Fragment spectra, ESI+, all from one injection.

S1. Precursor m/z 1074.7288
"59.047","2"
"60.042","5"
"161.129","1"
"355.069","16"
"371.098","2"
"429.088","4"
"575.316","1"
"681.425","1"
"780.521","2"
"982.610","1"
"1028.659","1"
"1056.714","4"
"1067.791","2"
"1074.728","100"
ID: No annotation. Elutes at 7.9 min.

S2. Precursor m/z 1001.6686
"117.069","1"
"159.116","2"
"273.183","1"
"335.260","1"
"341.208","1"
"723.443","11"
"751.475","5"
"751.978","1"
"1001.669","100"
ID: No confident match or formula. Elutes at 8.3 min.

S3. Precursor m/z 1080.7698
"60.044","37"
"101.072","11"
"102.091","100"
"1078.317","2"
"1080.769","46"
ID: Not annotated. Elutes at 8.3 min.

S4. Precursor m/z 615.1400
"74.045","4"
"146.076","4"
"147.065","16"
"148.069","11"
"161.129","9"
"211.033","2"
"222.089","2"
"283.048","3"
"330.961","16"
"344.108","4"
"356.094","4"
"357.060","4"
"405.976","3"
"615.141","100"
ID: Unassigned. Elutes at 8.8 min.

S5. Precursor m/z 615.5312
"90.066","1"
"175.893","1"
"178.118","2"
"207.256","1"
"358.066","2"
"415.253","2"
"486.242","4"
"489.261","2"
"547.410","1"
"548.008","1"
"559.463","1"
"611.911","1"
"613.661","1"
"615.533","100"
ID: Not annotated. Elutes at 8.9 min.

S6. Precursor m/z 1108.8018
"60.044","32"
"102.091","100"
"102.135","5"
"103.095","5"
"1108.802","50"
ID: Unassigned. Elutes at 9.2 min.

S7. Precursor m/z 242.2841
"41.038","46" C3H5+
"43.053","100" C3H7+
"44.057","24"
"57.069","82" C4H9+
"83.084","13"
ID: The ion is C16H36N+. Likely class: Organonitrogen compounds. Confidence 1.00. Elutes at 9.8 min.

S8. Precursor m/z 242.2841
"40.983","3"
"41.038","28" C3H5+
"43.054","100" C3H7+
"57.070","88" C4H9+
ID: The ion is C16H36N+. Likely class: Organonitrogen compounds. Confidence 1.00. Elutes at 9.8 min.

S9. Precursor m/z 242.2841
"43.053","5" C3H7+
"57.069","13" C4H9+
"71.085","16" C5H11+
"85.101","11" C6H13+
"90.976","1"
"242.283","100" precursor
ID: The ion is C16H36N+. Likely class: Organonitrogen compounds. Confidence 1.00. Elutes at 9.8 min.

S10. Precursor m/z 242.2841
"41.037","10"
"43.054","100" C3H7+
"57.069","95" C4H9+
"71.085","42" C5H11+
"85.099","3"
"114.956","4"
"242.284","13" precursor
ID: The ion is C16H36N+. Likely class: Organonitrogen compounds. Confidence 1.00. Elutes at 9.8 min.

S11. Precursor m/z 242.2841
"41.038","32" C3H5+
"43.053","100" C3H7+
"57.069","50" C4H9+
"71.085","6" C5H11+
ID: The ion is C16H36N+. Likely class: Organonitrogen compounds. Confidence 1.00. Elutes at 9.8 min.

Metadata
Species: Thapsia garganica
Preparation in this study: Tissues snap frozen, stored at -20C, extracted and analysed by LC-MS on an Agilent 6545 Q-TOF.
Study: Thapsia Chemical Defense
